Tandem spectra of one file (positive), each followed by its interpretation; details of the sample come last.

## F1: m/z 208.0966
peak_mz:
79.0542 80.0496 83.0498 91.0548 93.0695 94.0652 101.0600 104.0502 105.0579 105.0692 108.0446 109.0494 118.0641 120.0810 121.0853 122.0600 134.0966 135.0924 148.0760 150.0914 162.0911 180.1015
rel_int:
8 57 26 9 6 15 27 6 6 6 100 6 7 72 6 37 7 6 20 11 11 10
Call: Main product ions: 120.0810 C8H10N+, 108.0446 C6H6NO+. The ion is C11H14NO3+. RT = 6.5 min.
Candidates, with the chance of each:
  5-[2-formyl-5-(hydroxymethyl)pyrrol-1-yl]pentanoic acid, O=Cc1ccc(CO)n1CCCCC(=O)O as [M+H-H2O]+ (in silico) 6%
  CC(C)C1C(=O)OCc2ccc(C=O)n21 as [M+H]+ 6%
  CC(CC(=O)O)Cn1c(C=O)ccc1CO as [M+H-H2O]+ (in silico) 3%
  something else 85%

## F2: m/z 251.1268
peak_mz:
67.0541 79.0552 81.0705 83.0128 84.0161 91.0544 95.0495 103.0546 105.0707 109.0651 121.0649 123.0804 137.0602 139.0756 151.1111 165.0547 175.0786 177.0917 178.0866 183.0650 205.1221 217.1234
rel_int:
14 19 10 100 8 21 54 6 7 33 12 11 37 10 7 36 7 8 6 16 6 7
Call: Assigned ions: 137.0602 C8H9O2+, 95.0495 C6H7O+, 83.0128 C4H3O2+. Ion C14H19O4+, likely [M+H]+ of C14H18O4; structure open. RT = 6.6 min

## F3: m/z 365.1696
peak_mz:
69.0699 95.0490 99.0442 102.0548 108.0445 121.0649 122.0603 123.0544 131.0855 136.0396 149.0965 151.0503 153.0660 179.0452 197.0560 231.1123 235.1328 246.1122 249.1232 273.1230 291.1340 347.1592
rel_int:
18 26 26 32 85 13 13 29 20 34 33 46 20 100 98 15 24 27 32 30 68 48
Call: Peaks explained: 197.0560 C8H9N2O4+, 179.0452 C8H7N2O3+. Ion C18H25N2O6+, likely [M+H]+ of C18H24N2O6; structure open. RT = 6.6 min

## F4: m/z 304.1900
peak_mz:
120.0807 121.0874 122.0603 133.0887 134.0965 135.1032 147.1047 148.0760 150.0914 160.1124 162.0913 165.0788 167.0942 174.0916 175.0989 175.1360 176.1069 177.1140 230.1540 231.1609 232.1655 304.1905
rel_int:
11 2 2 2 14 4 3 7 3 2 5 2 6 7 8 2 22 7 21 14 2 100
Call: Assigned ions: 230.1540 C15H20NO+, 176.1069 C11H14NO+, 134.0965 C9H12N+. The ion is C18H26NO3+. RT = 6.6 min

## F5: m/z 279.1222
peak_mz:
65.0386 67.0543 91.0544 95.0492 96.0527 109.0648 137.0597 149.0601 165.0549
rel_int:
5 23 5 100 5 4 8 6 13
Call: Ion C15H19O5+, likely [M+H]+ of C15H18O5; structure open. RT = 6.7 min

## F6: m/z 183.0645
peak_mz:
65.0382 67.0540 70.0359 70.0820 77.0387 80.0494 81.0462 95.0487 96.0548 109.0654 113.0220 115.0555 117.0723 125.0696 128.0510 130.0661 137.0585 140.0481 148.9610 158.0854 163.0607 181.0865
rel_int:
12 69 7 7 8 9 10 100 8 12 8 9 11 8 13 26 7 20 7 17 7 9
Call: Peaks explained: 95.0487 C6H7O+, 67.0540 C5H7+, 65.0382 C5H5+. The ion is C9H11O4+. RT = 6.7 min

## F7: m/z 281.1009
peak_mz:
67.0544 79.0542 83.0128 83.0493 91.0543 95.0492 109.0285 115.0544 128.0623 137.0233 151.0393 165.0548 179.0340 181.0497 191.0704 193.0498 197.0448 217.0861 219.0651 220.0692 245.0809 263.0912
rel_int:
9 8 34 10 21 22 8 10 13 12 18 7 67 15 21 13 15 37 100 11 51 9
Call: Peaks explained: 245.0809 C14H13O4+, 219.0651 C12H11O4+, 179.0340 C9H7O4+. Ion C14H17O6+, likely [M+H]+ of C14H16O6; structure open. RT = 6.9 min

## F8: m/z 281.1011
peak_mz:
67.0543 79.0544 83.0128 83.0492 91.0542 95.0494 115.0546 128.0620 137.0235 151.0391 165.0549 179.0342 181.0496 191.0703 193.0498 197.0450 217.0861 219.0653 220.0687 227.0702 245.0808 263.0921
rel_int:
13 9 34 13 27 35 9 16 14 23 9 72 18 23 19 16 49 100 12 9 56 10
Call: Main product ions: 245.0808 C14H13O4+, 219.0653 C12H11O4+, 217.0861 C13H13O3+, 179.0342 C9H7O4+. Ion C14H17O6+, likely [M+H]+ of C14H16O6; structure open. RT = 6.9 min

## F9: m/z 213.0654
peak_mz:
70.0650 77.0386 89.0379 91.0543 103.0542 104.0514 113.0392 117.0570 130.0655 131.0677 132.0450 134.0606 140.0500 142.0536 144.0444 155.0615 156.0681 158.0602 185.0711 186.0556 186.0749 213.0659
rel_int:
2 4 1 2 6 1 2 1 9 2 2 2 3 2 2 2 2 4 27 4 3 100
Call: Peaks explained: 186.0556 C11H8NO2+, 185.0711 C11H9N2O+, 158.0602 C10H8NO+, 130.0655 C9H8N+, 103.0542 C8H7+, 77.0386 C6H5+. Ion C12H9N2O2+, likely [M+H]+ of C12H8N2O2; structure open. RT = 7.0 min

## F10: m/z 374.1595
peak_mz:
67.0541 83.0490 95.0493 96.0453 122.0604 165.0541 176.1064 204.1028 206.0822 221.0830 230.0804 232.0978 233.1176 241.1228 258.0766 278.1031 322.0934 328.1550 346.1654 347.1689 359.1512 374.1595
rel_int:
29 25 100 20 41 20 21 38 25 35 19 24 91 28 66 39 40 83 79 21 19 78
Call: Peaks explained: 233.1176 C14H17O3+, 95.0493 C6H7O+. Tentative composition C20H24NO6+. RT = 7.0 min

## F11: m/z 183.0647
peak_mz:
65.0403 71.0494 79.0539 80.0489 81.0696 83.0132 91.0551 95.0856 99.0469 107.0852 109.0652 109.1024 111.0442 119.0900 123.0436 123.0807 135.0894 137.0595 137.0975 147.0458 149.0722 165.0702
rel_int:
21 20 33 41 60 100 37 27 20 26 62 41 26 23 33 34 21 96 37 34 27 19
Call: Fragments: 137.0595 C8H9O2+, 109.0652 C7H9O+, 83.0132 C4H3O2+, 81.0696 C6H9+. The ion is C9H11O4+. RT = 7.0 min

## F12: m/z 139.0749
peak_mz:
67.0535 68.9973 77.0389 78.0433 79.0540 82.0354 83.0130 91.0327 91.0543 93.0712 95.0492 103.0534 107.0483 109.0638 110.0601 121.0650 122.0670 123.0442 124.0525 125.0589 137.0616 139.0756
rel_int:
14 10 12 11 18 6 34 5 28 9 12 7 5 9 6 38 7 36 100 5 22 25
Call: Fragment formulas: 123.0442 C7H7O2+, 121.0650 C8H9O+, 91.0543 C7H7+, 83.0130 C4H3O2+, 79.0540 C6H7+, 67.0535 C5H7+. The ion is C8H11O2+. RT = 7.0 min

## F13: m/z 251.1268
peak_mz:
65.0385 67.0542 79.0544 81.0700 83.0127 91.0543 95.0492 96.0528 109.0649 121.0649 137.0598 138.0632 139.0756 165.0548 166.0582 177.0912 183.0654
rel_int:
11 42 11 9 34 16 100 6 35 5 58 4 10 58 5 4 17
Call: Main product ions: 137.0598 C8H9O2+, 95.0492 C6H7O+. The ion is C14H19O4+. RT = 7.1 min

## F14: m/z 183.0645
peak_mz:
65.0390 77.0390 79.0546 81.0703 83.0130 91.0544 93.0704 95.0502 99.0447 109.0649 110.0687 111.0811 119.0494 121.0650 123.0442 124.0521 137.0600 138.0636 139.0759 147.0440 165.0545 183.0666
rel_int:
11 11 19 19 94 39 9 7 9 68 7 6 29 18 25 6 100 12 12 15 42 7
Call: Fragment formulas: 165.0545 C9H9O3+, 137.0600 C8H9O2+, 109.0649 C7H9O+, 83.0130 C4H3O2+. The ion is C9H11O4+. RT = 7.1 min

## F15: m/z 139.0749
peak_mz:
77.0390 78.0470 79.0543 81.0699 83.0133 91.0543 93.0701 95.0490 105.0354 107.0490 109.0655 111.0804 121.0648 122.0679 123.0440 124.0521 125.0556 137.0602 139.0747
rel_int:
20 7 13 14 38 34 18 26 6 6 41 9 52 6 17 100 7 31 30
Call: Assigned ions: 121.0648 C8H9O+, 109.0655 C7H9O+, 83.0133 C4H3O2+. The ion is C8H11O2+. RT = 7.1 min

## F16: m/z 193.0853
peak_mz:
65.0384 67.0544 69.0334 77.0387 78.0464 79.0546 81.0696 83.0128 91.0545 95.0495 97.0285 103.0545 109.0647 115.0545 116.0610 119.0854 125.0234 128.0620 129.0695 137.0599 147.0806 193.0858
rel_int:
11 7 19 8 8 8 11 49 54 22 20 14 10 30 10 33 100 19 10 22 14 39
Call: Fragments: 125.0234 C6H5O3+, 119.0854 C9H11+, 91.0545 C7H7+, 83.0128 C4H3O2+. The ion is C11H13O3+. Class: Pyrans. RT = 7.2 min

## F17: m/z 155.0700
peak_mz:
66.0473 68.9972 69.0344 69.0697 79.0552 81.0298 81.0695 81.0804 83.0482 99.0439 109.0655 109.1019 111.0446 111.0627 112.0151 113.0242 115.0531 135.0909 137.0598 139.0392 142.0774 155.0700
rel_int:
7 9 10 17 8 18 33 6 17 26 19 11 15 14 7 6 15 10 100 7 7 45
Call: Assigned ions: 137.0598 C8H9O2+, 99.0439 C5H7O2+, 81.0695 C6H9+. Ion C8H11O3+, likely [M+H]+ of C8H10O3; structure open. RT = 7.2 min

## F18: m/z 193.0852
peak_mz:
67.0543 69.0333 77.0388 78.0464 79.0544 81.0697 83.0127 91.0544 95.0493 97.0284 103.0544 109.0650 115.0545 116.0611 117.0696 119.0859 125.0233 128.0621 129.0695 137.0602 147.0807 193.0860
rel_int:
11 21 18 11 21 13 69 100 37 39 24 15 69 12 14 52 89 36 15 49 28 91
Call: Fragment formulas: 125.0233 C6H5O3+, 91.0544 C7H7+, 83.0127 C4H3O2+. The ion is C11H13O3+. Class: Pyrans. RT = 7.2 min

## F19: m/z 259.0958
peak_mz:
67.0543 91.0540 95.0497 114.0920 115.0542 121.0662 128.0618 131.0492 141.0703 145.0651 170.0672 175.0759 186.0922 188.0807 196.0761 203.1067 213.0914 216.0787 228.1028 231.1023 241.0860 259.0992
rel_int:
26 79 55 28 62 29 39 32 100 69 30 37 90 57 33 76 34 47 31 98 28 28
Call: Fragments: 231.1023 C14H15O3+, 141.0703 C11H9+, 91.0540 C7H7+. The ion is C15H15O4+. RT = 7.2 min

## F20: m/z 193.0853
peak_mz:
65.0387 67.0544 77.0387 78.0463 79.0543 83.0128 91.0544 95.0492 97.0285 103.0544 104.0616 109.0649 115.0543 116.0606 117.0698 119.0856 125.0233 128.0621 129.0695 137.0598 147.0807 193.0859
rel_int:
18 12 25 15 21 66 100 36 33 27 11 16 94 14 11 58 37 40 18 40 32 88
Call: Fragments: 137.0598 C8H9O2+, 125.0233 C6H5O3+, 119.0856 C9H11+, 115.0543 C9H7+, 91.0544 C7H7+, 83.0128 C4H3O2+. The ion is C11H13O3+. Class: Pyrans. RT = 7.3 min

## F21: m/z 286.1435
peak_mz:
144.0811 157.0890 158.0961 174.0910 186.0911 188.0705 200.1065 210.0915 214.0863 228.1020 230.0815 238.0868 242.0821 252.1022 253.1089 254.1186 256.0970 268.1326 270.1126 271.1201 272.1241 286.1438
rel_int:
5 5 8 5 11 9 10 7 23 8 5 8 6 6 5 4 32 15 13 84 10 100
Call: Fragment formulas: 256.0970 C15H14NO3+, 214.0863 C13H12NO2+. Ion C17H20NO3+, likely [M+H]+ of C17H19NO3; structure open. RT = 7.3 min

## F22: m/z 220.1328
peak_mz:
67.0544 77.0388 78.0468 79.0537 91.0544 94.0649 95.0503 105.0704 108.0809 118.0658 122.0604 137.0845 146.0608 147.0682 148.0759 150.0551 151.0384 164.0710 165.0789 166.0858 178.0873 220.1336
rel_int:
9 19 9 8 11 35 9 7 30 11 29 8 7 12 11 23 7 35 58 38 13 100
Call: Main product ions: 166.0858 C9H12NO2+, 164.0710 C9H10NO2+, 94.0649 C6H8N+. Ion C13H18NO2+, likely [M+H]+ of C13H17NO2; structure open. RT = 7.4 min

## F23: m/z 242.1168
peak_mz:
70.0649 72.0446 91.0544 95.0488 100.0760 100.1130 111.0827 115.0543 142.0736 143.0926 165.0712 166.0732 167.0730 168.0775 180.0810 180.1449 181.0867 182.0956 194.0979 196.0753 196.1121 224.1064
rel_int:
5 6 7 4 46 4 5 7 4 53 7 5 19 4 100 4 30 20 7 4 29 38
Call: Assigned ions: 180.0810 C13H10N+, 100.0760 C5H10NO+. Ion C15H16NO2+, likely [M+H]+ of C15H15NO2; structure open. RT = 7.5 min.
Candidates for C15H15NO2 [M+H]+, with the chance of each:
  Mefenamic acid, Cc1cccc(Nc2ccccc2C(=O)O)c1C 12%
  2-[2-(2-methylanilino)phenyl]acetic acid, Cc1ccccc1Nc1ccccc1CC(=O)O 4%
  something else 84%

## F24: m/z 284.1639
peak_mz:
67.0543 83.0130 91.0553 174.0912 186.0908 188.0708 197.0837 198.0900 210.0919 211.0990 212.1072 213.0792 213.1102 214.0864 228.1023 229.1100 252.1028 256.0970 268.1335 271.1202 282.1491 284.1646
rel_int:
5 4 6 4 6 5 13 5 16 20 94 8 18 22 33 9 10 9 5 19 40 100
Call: Fragment formulas: 228.1023 C14H14NO2+, 214.0864 C13H12NO2+, 212.1072 C14H14NO+, 210.0919 C14H12NO+, 186.0908 C12H12NO+, 91.0553 C7H7+. The ion is C18H22NO2+. RT = 7.6 min

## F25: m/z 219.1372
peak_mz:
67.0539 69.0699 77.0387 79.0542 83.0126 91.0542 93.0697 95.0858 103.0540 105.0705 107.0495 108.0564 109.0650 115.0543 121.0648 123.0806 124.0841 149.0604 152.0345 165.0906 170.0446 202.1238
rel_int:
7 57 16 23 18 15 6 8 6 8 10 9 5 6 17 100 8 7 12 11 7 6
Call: Fragment formulas: 123.0806 C8H11O+, 79.0542 C6H7+, 69.0699 C5H9+. The ion is C14H19O2+. RT = 7.7 min

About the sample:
Organism: Penicillium chrysogenum
Instrument: impact II
Preparation in this study: Fungal extracts analyzed on a Bruker Impact II QTOF mass spectrometer.
Material: fungal extract
Data set: Set of Amazonian fungal strains part 3
